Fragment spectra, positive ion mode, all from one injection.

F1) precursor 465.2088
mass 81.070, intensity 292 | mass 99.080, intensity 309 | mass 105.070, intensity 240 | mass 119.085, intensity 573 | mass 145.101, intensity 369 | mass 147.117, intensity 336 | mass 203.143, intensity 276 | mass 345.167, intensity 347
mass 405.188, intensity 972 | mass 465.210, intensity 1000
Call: C22H34NaO9+; most likely C22H34O9 as [M+Na]+. No structure assigned. Eluted at 297 s.
Fragment ions: m/z 465.210 C22H34NaO9+ precursor | m/z 405.188 C20H30NaO7+ loss of C2H4O2 | m/z 345.167 C18H26NaO5+ | m/z 203.143 C14H19O+ | m/z 147.117 C11H15+ | m/z 145.101 C11H13+ | m/z 119.085 C9H11+ | m/z 105.070 C8H9+ | m/z 99.080 C6H11O+ | m/z 81.070 C6H9+

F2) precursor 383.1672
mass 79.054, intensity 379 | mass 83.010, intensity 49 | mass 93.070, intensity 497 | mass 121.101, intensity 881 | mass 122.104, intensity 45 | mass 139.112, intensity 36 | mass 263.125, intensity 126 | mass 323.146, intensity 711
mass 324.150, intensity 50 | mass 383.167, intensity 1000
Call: C17H28NaO8+; most likely C17H28O8 as [M+Na]+. No structure assigned. Likely class: Carboxylic acids and derivatives. Eluted at 288 s.
Ranked candidates for C17H28O8 [M+Na]+: 0.06 4,6,8-triacetyloxynonan-2-yl acetate, CC(=O)OC(C)CC(CC(CC(C)OC(C)=O)OC(C)=O)OC(C)=O | 0.04 [(2R,3R,4R,5S)-3,4,5-triacetyloxynonan-2-yl] acetate, CCCCC(OC(C)=O)C(OC(C)=O)C(OC(C)=O)C(C)OC(C)=O | 0.90 other
Fragment ions: m/z 383.167 C17H28NaO8+ precursor | m/z 323.146 C15H24NaO6+ loss of C2H4O2 | m/z 263.125 C13H20NaO4+ | m/z 139.112 C9H15O+ | m/z 121.101 C9H13+ | m/z 93.070 C7H9+ | m/z 83.010 C2H4NaO2+ | m/z 79.054 C6H7+

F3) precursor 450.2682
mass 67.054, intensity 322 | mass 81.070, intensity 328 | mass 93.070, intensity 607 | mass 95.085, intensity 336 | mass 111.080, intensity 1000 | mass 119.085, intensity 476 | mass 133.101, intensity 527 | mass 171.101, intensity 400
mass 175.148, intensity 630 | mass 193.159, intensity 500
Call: C21H40NO9+; most likely C21H36O9 as [M+NH4]+. No structure assigned. Likely class: Carboxylic acids and derivatives. Eluted at 291 s.
Fragment ions: m/z 193.159 C13H21O+ | m/z 175.148 C13H19+ | m/z 171.101 C9H15O3+ | m/z 119.085 C9H11+ | m/z 111.080 C7H11O+ | m/z 95.085 C7H11+ | m/z 93.070 C7H9+ | m/z 81.070 C6H9+ | m/z 67.054 C5H7+

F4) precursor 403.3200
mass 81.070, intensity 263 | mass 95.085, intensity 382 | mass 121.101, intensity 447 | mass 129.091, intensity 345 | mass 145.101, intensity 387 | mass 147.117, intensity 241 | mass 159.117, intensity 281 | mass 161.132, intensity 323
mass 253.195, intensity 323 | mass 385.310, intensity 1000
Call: Ion formula C26H43O3+; adduct and structure open. Likely class: Steroids and steroid derivatives. Eluted at 289 s.
Fragment ions: m/z 385.310 C26H41O2+ loss of H2O | m/z 161.132 C12H17+ | m/z 159.117 C12H15+ | m/z 147.117 C11H15+ | m/z 145.101 C11H13+ | m/z 129.091 C7H13O2+ | m/z 121.101 C9H13+ | m/z 95.085 C7H11+ | m/z 81.070 C6H9+

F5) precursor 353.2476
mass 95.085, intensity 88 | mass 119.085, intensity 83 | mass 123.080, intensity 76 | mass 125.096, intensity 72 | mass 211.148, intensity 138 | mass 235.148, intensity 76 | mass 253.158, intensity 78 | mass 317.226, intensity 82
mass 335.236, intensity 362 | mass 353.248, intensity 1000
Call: Ion formula C24H33O2+; adduct and structure open. Eluted at 291 s.
Fragment ions: m/z 353.248 C24H33O2+ precursor | m/z 335.236 C24H31O+ loss of H2O | m/z 317.226 C24H29+ loss of 2 H2O | m/z 253.158 C18H21O+ | m/z 235.148 C18H19+ | m/z 211.148 C16H19+ | m/z 125.096 C8H13O+ | m/z 123.080 C8H11O+ | m/z 119.085 C9H11+ | m/z 95.085 C7H11+

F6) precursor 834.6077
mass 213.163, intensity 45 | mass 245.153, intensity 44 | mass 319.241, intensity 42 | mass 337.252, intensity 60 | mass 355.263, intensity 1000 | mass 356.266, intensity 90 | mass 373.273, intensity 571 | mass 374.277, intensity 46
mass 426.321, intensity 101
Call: Ion formula C48H84NO10+; adduct and structure open. Eluted at 295 s.
Fragment ions: m/z 426.321 C24H44NO5+ | m/z 373.273 C24H37O3+ | m/z 355.263 C24H35O2+ | m/z 337.252 C24H33O+ | m/z 319.241 C24H31+ | m/z 245.153 C16H21O2+ | m/z 213.163 C16H21+

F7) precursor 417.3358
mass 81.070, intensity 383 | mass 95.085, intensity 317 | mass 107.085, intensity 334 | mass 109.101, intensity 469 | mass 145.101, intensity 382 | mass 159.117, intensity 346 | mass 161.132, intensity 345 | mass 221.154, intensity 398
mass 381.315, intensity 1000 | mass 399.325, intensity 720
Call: Ion formula C27H45O3+; adduct and structure open. Likely class: Steroids and steroid derivatives. Eluted at 301 s.
Fragment ions: m/z 399.325 C27H43O2+ loss of H2O | m/z 381.315 C27H41O+ loss of 2 H2O | m/z 221.154 C14H21O2+ | m/z 161.132 C12H17+ | m/z 159.117 C12H15+ | m/z 145.101 C11H13+ | m/z 109.101 C8H13+ | m/z 107.085 C8H11+ | m/z 95.085 C7H11+ | m/z 81.070 C6H9+

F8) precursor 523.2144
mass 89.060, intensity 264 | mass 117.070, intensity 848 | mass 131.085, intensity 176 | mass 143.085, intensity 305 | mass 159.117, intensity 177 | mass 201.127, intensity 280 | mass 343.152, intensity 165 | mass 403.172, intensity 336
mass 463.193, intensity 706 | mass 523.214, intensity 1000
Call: C24H36NaO11+; most likely C24H36O11 as [M+Na]+. No structure assigned. Eluted at 279 s.
Fragment ions: m/z 523.214 C24H36NaO11+ precursor | m/z 463.193 C22H32NaO9+ loss of C2H4O2 | m/z 403.172 C20H28NaO7+ | m/z 343.152 C18H24NaO5+ | m/z 201.127 C14H17O+ | m/z 159.117 C12H15+ | m/z 143.085 C11H11+ | m/z 131.085 C10H11+ | m/z 117.070 C9H9+ | m/z 89.060 C4H9O2+

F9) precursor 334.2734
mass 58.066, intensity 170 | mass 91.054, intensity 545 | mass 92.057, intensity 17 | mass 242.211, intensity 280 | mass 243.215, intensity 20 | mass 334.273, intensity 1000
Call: C21H36NO2+; most likely C21H36NO2 as [M]+. No structure assigned. Eluted at 283 s.
Ranked candidates for C21H36NO2 [M]+: 0.20 C[N+](C)(CCCCCCCCCCCC(=O)O)Cc1ccccc1 (in silico) | 0.80 other
Fragment ions: m/z 334.273 C21H36NO2+ precursor | m/z 242.211 C14H28NO2+ loss of C7H8 | m/z 91.054 C7H7+ | m/z 58.066 C3H8N+

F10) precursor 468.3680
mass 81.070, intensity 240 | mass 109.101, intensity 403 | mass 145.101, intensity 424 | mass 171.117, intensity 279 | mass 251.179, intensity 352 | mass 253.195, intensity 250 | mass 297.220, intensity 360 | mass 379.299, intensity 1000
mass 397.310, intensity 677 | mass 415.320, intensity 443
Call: C27H50NO5+; most likely C27H46O5 as [M+NH4]+. No structure assigned. Likely class: Steroids and steroid derivatives. Eluted at 282 s.
Fragment ions: m/z 415.320 C27H43O3+ loss of 2 H2O + NH3 | m/z 397.310 C27H41O2+ loss of H9NO3 | m/z 379.299 C27H39O+ loss of H11NO4 | m/z 253.195 C19H25+ | m/z 251.179 C19H23+ | m/z 171.117 C13H15+ | m/z 145.101 C11H13+ | m/z 109.101 C8H13+ | m/z 81.070 C6H9+

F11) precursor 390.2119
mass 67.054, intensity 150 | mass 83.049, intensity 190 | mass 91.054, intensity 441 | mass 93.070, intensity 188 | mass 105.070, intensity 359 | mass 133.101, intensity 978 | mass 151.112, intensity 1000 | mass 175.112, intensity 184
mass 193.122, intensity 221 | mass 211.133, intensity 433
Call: C18H32NO8+; most likely C18H28O8 as [M+NH4]+. No structure assigned. Likely class: Carboxylic acids and derivatives. Eluted at 297 s.
Fragment ions: m/z 211.133 C12H19O3+ | m/z 193.122 C12H17O2+ | m/z 175.112 C12H15O+ | m/z 151.112 C10H15O+ | m/z 105.070 C8H9+ | m/z 93.070 C7H9+ | m/z 91.054 C7H7+ | m/z 83.049 C5H7O+ | m/z 67.054 C5H7+

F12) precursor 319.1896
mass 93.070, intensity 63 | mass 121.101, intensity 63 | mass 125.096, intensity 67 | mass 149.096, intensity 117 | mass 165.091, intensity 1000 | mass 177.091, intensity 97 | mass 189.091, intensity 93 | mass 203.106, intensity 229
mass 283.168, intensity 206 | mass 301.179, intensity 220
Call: Ion formula C19H27O4+; adduct and structure open. Eluted at 292 s.
Fragment ions: m/z 301.179 C19H25O3+ loss of H2O | m/z 283.168 C19H23O2+ loss of 2 H2O | m/z 203.106 C13H15O2+ | m/z 189.091 C12H13O2+ | m/z 177.091 C11H13O2+ | m/z 165.091 C10H13O2+ | m/z 149.096 C10H13O+ | m/z 125.096 C8H13O+ | m/z 121.101 C9H13+ | m/z 93.070 C7H9+

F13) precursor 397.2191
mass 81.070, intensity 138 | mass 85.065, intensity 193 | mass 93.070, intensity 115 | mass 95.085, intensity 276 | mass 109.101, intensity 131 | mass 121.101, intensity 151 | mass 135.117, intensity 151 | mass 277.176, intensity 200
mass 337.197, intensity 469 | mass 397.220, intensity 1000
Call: C19H34NaO7+; most likely C19H34O7 as [M+Na]+. No structure assigned. Eluted at 300 s.
Fragment ions: m/z 397.220 C19H34NaO7+ precursor | m/z 337.197 C17H30NaO5+ loss of C2H4O2 | m/z 277.176 C15H26NaO3+ | m/z 135.117 C10H15+ | m/z 121.101 C9H13+ | m/z 109.101 C8H13+ | m/z 95.085 C7H11+ | m/z 93.070 C7H9+ | m/z 85.065 C5H9O+ | m/z 81.070 C6H9+

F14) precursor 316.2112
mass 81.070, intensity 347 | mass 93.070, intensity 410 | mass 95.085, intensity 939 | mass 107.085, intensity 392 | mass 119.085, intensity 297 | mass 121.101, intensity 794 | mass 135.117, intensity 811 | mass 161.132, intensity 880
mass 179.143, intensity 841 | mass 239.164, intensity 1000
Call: C16H30NO5+; most likely C16H26O5 as [M+NH4]+. No structure assigned. Eluted at 299 s.
Fragment ions: m/z 239.164 C14H23O3+ loss of C2H7NO2 | m/z 179.143 C12H19O+ | m/z 161.132 C12H17+ | m/z 135.117 C10H15+ | m/z 121.101 C9H13+ | m/z 119.085 C9H11+ | m/z 107.085 C8H11+ | m/z 95.085 C7H11+ | m/z 93.070 C7H9+ | m/z 81.070 C6H9+

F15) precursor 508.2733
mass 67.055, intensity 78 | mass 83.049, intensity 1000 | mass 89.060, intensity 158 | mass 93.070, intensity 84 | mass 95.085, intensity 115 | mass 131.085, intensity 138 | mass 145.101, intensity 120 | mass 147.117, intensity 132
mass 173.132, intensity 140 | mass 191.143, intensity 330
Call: C23H42NO11+; most likely C23H38O11 as [M+NH4]+. No structure assigned. Eluted at 278 s.
Fragment ions: m/z 191.143 C13H19O+ | m/z 173.132 C13H17+ | m/z 147.117 C11H15+ | m/z 145.101 C11H13+ | m/z 131.085 C10H11+ | m/z 95.085 C7H11+ | m/z 93.070 C7H9+ | m/z 89.060 C4H9O2+ | m/z 83.049 C5H7O+ | m/z 67.055 C5H7+

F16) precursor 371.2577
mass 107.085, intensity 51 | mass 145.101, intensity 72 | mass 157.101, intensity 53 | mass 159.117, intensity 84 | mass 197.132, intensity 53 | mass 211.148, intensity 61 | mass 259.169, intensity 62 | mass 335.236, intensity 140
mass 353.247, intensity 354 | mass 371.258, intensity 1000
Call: Ion formula C24H35O3+; adduct and structure open. Likely class: Steroids and steroid derivatives. Eluted at 291 s.
Fragment ions: m/z 371.258 C24H35O3+ precursor | m/z 353.247 C24H33O2+ loss of H2O | m/z 335.236 C24H31O+ loss of 2 H2O | m/z 259.169 C17H23O2+ | m/z 211.148 C16H19+ | m/z 197.132 C15H17+ | m/z 159.117 C12H15+ | m/z 157.101 C12H13+ | m/z 145.101 C11H13+ | m/z 107.085 C8H11+

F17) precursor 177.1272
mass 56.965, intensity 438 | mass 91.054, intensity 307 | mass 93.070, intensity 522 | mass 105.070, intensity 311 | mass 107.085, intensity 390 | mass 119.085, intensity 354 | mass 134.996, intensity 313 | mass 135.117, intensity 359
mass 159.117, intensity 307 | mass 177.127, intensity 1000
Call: Ion formula C12H17O+; adduct and structure open. Eluted at 286 s.
Fragment ions: m/z 177.127 C12H17O+ precursor | m/z 159.117 C12H15+ loss of H2O | m/z 135.117 C10H15+ loss of C2H2O | m/z 119.085 C9H11+ loss of C3H6O | m/z 107.085 C8H11+ loss of C4H6O | m/z 105.070 C8H9+ loss of C4H8O | m/z 93.070 C7H9+ loss of C5H8O | m/z 91.054 C7H7+ loss of C5H10O

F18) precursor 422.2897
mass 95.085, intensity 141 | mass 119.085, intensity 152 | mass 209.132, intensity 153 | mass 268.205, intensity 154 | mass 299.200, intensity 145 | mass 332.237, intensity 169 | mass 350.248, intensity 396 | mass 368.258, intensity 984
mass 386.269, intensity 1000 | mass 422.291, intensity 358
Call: Ion formula C24H40NO5+; adduct and structure open. Eluted at 283 s.
Fragment ions: m/z 422.291 C24H40NO5+ precursor | m/z 386.269 C24H36NO3+ loss of 2 H2O | m/z 368.258 C24H34NO2+ loss of 3 H2O | m/z 350.248 C24H32NO+ loss of H8O4 | m/z 332.237 C24H30N+ loss of H10O5 | m/z 209.132 C16H17+ | m/z 119.085 C9H11+ | m/z 95.085 C7H11+

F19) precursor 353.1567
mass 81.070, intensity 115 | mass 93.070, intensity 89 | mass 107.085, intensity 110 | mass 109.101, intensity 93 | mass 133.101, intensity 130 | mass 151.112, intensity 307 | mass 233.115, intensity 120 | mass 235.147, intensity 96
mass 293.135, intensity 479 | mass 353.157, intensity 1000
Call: C16H26NaO7+; most likely C16H26O7 as [M+Na]+. No structure assigned. Eluted at 278 s.
Fragment ions: m/z 353.157 C16H26NaO7+ precursor | m/z 293.135 C14H22NaO5+ loss of C2H4O2 | m/z 233.115 C12H18NaO3+ | m/z 151.112 C10H15O+ | m/z 109.101 C8H13+ | m/z 107.085 C8H11+ | m/z 93.070 C7H9+ | m/z 81.070 C6H9+

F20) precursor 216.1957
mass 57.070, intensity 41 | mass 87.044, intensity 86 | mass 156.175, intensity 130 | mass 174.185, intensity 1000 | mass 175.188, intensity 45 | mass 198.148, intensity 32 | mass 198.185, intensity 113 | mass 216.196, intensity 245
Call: Ion formula C12H26NO2+; adduct and structure open. Likely class: Carboxylic acids and derivatives. Eluted at 282 s.
Fragment ions: m/z 216.196 C12H26NO2+ precursor | m/z 198.185 C12H24NO+ loss of H2O | m/z 174.185 C10H24NO+ loss of C2H2O | m/z 156.175 C10H22N+ loss of C2H4O2 | m/z 87.044 C4H7O2+ | m/z 57.070 C4H9+

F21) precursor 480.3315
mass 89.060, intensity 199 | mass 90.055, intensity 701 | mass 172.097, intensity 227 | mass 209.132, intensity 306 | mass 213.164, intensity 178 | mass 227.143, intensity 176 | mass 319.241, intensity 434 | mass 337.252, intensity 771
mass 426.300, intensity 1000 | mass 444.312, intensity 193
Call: [M+H]+ of C27H45NO6: Ala-CA, CC(NC(=O)CCC(C)C1CCC2C3C(O)CC4CC(O)CCC4(C)C3CC(O)C12C)C(=O)O, or an isomer much like it. Likely class: Steroids and steroid derivatives. Eluted at 278 s.
Ranked candidates for C27H45NO6 [M+H]+: 0.18 Ala-CA, CC(NC(=O)CCC(C)C1CCC2C3C(O)CC4CC(O)CCC4(C)C3CC(O)C12C)C(=O)O | 0.03 CC(CCC(=O)NCCC(=O)O)C1CCC2C3C(O)CC4CC(O)CCC4(C)C3CC(O)C12C | 0.79 other
Fragment ions: m/z 444.312 C27H42NO4+ loss of 2 H2O | m/z 426.300 C27H40NO3+ loss of 3 H2O | m/z 337.252 C24H33O+ | m/z 319.241 C24H31+ | m/z 227.143 C16H19O+ | m/z 213.164 C16H21+ | m/z 209.132 C16H17+ | m/z 172.097 C8H14NO3+ | m/z 90.055 C3H8NO2+

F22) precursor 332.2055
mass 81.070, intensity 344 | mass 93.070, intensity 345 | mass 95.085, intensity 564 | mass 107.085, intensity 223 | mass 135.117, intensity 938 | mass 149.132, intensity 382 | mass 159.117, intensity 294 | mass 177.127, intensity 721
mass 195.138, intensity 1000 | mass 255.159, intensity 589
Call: C16H30NO6+; most likely C16H26O6 as [M+NH4]+. No structure assigned. Eluted at 299 s.
Fragment ions: m/z 255.159 C14H23O4+ loss of C2H7NO2 | m/z 195.138 C12H19O2+ | m/z 177.127 C12H17O+ | m/z 159.117 C12H15+ | m/z 149.132 C11H17+ | m/z 135.117 C10H15+ | m/z 107.085 C8H11+ | m/z 95.085 C7H11+ | m/z 93.070 C7H9+ | m/z 81.070 C6H9+

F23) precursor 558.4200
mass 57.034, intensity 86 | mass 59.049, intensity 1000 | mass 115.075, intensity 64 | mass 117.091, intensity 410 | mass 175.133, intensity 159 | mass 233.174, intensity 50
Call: PPG (9), CC(O)COC(C)COC(C)COC(C)COC(C)COC(C)COC(C)COC(C)COC(C)CO; C27H56O10, [M+NH4]+. No standard was run. Likely class: Organooxygen compounds. Eluted at 291 s.
Ranked candidates for C27H56O10 [M+NH4]+: 0.97 PPG (9), CC(O)COC(C)COC(C)COC(C)COC(C)COC(C)COC(C)COC(C)COC(C)CO | 0.03 other
Fragment ions: m/z 233.174 C12H25O4+ | m/z 175.133 C9H19O3+ | m/z 117.091 C6H13O2+ | m/z 115.075 C6H11O2+ | m/z 59.049 C3H7O+ | m/z 57.034 C3H5O+

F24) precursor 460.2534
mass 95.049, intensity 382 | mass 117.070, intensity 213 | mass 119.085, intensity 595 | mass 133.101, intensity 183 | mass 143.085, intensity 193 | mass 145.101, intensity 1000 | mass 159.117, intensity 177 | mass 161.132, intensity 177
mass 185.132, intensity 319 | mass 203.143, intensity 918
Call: C22H38NO9+; most likely C22H34O9 as [M+NH4]+. No structure assigned. Eluted at 298 s.
Fragment ions: m/z 203.143 C14H19O+ | m/z 185.132 C14H17+ | m/z 161.132 C12H17+ | m/z 159.117 C12H15+ | m/z 145.101 C11H13+ | m/z 143.085 C11H11+ | m/z 119.085 C9H11+ | m/z 117.070 C9H9+ | m/z 95.049 C6H7O+

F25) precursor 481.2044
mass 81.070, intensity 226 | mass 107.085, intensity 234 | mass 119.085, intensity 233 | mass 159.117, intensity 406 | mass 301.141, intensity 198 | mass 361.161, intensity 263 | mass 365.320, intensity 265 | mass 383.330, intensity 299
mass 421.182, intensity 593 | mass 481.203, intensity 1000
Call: C22H34NaO10+; most likely C22H34O10 as [M+Na]+. No structure assigned. Eluted at 287 s.
Fragment ions: m/z 481.203 C22H34NaO10+ precursor | m/z 421.182 C20H30NaO8+ loss of C2H4O2 | m/z 361.161 C18H26NaO6+ | m/z 301.141 C16H22NaO4+ | m/z 159.117 C12H15+ | m/z 119.085 C9H11+ | m/z 107.085 C8H11+ | m/z 81.070 C6H9+

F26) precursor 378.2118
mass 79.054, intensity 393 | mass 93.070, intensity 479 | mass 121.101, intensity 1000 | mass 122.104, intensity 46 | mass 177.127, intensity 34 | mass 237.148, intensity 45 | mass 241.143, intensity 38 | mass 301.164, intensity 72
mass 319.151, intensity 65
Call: C17H32NO8+; most likely C17H28O8 as [M+NH4]+. No structure assigned. Likely class: Carboxylic acids and derivatives. Eluted at 288 s.
Ranked candidates for C17H28O8 [M+NH4]+: 0.21 4,6,8-triacetyloxynonan-2-yl acetate, CC(=O)OC(C)CC(CC(CC(C)OC(C)=O)OC(C)=O)OC(C)=O | 0.14 [5-acetyloxy-3,3-bis(2-acetyloxyethyl)pentyl] acetate, CC(=O)OCCC(CCOC(C)=O)(CCOC(C)=O)CCOC(C)=O | 0.06 [(2R,3R,4R,5S)-3,4,5-triacetyloxynonan-2-yl] acetate, CCCCC(OC(C)=O)C(OC(C)=O)C(OC(C)=O)C(C)OC(C)=O | 0.59 other
Fragment ions: m/z 301.164 C15H25O6+ loss of C2H7NO2 | m/z 237.148 C14H21O3+ | m/z 121.101 C9H13+ | m/z 93.070 C7H9+ | m/z 79.054 C6H7+

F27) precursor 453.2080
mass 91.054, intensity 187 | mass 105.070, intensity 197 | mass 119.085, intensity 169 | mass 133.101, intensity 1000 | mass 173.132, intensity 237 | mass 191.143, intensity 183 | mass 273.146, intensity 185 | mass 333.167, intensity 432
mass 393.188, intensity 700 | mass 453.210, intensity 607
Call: C21H34NaO9+; most likely C21H34O9 as [M+Na]+. No structure assigned. Eluted at 294 s.
Fragment ions: m/z 453.210 C21H34NaO9+ precursor | m/z 393.188 C19H30NaO7+ loss of C2H4O2 | m/z 333.167 C17H26NaO5+ | m/z 273.146 C15H22NaO3+ | m/z 191.143 C13H19O+ | m/z 173.132 C13H17+ | m/z 119.085 C9H11+ | m/z 105.070 C8H9+ | m/z 91.054 C7H7+

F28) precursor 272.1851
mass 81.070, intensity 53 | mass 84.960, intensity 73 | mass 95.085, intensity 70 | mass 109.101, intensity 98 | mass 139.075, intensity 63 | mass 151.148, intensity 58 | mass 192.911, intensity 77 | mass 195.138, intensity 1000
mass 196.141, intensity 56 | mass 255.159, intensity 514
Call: Ion formula C14H26NO4+; adduct and structure open. Eluted at 279 s.
Fragment ions: m/z 255.159 C14H23O4+ loss of NH3 | m/z 195.138 C12H19O2+ loss of C2H7NO2 | m/z 151.148 C11H19+ | m/z 139.075 C8H11O2+ | m/z 109.101 C8H13+ | m/z 95.085 C7H11+ | m/z 81.070 C6H9+

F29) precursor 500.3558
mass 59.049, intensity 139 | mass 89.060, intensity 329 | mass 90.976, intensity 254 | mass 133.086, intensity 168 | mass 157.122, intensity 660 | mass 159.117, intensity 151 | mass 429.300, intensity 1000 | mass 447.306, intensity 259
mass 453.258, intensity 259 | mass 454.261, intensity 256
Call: C27H50NO7+; most likely C27H46O7 as [M+NH4]+. No structure assigned. Likely class: Steroids and steroid derivatives. Eluted at 287 s.
Fragment ions: m/z 429.300 C27H41O4+ loss of H9NO3 | m/z 159.117 C12H15+ | m/z 157.122 C9H17O2+ | m/z 59.049 C3H7O+

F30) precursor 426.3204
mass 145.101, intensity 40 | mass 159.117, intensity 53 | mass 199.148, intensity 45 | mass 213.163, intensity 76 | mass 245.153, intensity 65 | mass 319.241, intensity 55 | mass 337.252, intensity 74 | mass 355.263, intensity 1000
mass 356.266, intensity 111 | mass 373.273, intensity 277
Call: cholic acid, C24H40O5, [M+NH4]+, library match (level 2). SMILES CC(CCC(=O)O)C1CCC2C3C(O)CC4CC(O)CCC4(C)C3CC(O)C12C. Eluted at 294 s.
Fragment ions: m/z 373.273 C24H37O3+ loss of 2 H2O + NH3 | m/z 355.263 C24H35O2+ loss of H9NO3 | m/z 337.252 C24H33O+ loss of H11NO4 | m/z 213.163 C16H21+ | m/z 199.148 C15H19+ | m/z 159.117 C12H15+ | m/z 145.101 C11H13+

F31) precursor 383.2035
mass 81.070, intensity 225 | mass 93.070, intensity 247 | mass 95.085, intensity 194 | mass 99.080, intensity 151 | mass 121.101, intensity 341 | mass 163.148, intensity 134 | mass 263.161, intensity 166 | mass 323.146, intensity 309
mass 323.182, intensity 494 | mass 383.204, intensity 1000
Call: C18H32NaO7+; most likely C18H32O7 as [M+Na]+. No structure assigned. Eluted at 282 s.
Fragment ions: m/z 383.204 C18H32NaO7+ precursor | m/z 323.182 C16H28NaO5+ loss of C2H4O2 | m/z 323.146 C15H24NaO6+ loss of C3H8O | m/z 263.161 C14H24NaO3+ | m/z 163.148 C12H19+ | m/z 121.101 C9H13+ | m/z 99.080 C6H11O+ | m/z 95.085 C7H11+ | m/z 93.070 C7H9+ | m/z 81.070 C6H9+

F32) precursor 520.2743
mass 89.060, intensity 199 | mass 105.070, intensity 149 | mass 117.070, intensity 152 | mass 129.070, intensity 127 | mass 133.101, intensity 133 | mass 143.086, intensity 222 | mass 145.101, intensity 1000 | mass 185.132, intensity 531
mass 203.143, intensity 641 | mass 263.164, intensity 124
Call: C24H42NO11+; most likely C24H38O11 as [M+NH4]+. No structure assigned. Eluted at 287 s.
Fragment ions: m/z 263.164 C16H23O3+ | m/z 203.143 C14H19O+ | m/z 185.132 C14H17+ | m/z 145.101 C11H13+ | m/z 143.086 C11H11+ | m/z 129.070 C10H9+ | m/z 117.070 C9H9+ | m/z 105.070 C8H9+ | m/z 89.060 C4H9O2+

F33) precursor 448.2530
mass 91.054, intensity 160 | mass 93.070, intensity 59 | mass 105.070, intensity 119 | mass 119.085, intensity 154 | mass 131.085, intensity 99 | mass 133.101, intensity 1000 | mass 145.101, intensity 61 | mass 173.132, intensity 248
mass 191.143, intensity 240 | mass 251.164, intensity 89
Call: C21H38NO9+; most likely C21H34O9 as [M+NH4]+. No structure assigned. Eluted at 294 s.
Fragment ions: m/z 251.164 C15H23O3+ | m/z 191.143 C13H19O+ | m/z 173.132 C13H17+ | m/z 145.101 C11H13+ | m/z 131.085 C10H11+ | m/z 119.085 C9H11+ | m/z 105.070 C8H9+ | m/z 93.070 C7H9+ | m/z 91.054 C7H7+

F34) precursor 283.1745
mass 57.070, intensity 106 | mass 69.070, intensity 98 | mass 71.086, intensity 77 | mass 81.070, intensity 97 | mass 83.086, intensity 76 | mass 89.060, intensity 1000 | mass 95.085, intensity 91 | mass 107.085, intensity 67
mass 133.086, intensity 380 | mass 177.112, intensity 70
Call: [M+H]+ of C12H26O7: Hexaethylene glycol, OCCOCCOCCOCCOCCOCCO, or an isomer much like it. Likely class: Organooxygen compounds. Eluted at 280 s.
Ranked candidates for C12H26O7 [M+H]+: 0.46 Hexaethylene glycol, OCCOCCOCCOCCOCCOCCO | 0.54 other
Fragment ions: m/z 177.112 C8H17O4+ | m/z 107.085 C8H11+ | m/z 95.085 C7H11+ | m/z 89.060 C4H9O2+ | m/z 83.086 C6H11+ | m/z 81.070 C6H9+ | m/z 71.086 C5H11+ | m/z 69.070 C5H9+ | m/z 57.070 C4H9+

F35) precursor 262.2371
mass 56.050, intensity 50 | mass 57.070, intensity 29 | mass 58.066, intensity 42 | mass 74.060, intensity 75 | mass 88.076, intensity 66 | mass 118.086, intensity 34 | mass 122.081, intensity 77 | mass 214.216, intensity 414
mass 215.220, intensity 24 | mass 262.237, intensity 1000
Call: Ion formula C14H32NO3+; adduct and structure open. Eluted at 284 s.
Fragment ions: m/z 262.237 C14H32NO3+ precursor | m/z 214.216 C13H28NO+ loss of CH4O2 | m/z 122.081 C4H12NO3+ | m/z 118.086 C5H12NO2+ | m/z 88.076 C4H10NO+ | m/z 74.060 C3H8NO+ | m/z 58.066 C3H8N+ | m/z 57.070 C4H9+ | m/z 56.050 C3H6N+

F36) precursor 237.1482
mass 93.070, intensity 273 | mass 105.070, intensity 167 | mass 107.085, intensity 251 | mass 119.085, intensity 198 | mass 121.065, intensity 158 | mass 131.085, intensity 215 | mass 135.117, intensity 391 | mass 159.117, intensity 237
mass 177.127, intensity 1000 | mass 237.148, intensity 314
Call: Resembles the [M+H]+ spectrum of Jasmonic acid (CCC=CCC1C(=O)CCC1CC(=O)O, m/z 211.1329); the precursor differs by +C2H2. Ion C14H21O3+, neutral C14H20O3. The scaffold is a hypothesis. Eluted at 286 s.
Fragment ions: m/z 237.148 C14H21O3+ precursor | m/z 177.127 C12H17O+ loss of C2H4O2 | m/z 159.117 C12H15+ loss of C2H6O3 | m/z 135.117 C10H15+ | m/z 131.085 C10H11+ | m/z 121.065 C8H9O+ | m/z 119.085 C9H11+ | m/z 107.085 C8H11+ | m/z 105.070 C8H9+ | m/z 93.070 C7H9+

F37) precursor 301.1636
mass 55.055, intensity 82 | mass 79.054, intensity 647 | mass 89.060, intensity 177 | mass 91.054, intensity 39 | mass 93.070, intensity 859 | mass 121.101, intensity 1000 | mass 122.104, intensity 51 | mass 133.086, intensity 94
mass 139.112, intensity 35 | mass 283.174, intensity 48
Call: C15H25O6+; most likely C15H24O6 as [M+H]+. No structure assigned. Eluted at 288 s.
Fragment ions: m/z 121.101 C9H13+ | m/z 93.070 C7H9+ | m/z 89.060 C4H9O2+ | m/z 79.054 C6H7+ | m/z 55.055 C4H7+

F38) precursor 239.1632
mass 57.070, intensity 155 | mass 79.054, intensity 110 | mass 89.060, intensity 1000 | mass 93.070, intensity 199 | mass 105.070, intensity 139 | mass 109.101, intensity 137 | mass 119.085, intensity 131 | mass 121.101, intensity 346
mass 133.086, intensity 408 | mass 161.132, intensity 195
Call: Ion formula C14H23O3+; adduct and structure open. Eluted at 291 s.
Fragment ions: m/z 161.132 C12H17+ loss of C2H6O3 | m/z 121.101 C9H13+ | m/z 119.085 C9H11+ | m/z 109.101 C8H13+ | m/z 105.070 C8H9+ | m/z 93.070 C7H9+ | m/z 79.054 C6H7+ | m/z 57.070 C4H9+

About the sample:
Organism or sample type: Homo sapiens
Acquired on: Q Exactive
Study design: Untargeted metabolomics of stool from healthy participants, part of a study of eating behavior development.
Material: stool
Clinical group: healthy
Extract: ethanol-water (9:1)
Method: C18 RP-UHPLC, Q Exactive, positive mode
Title: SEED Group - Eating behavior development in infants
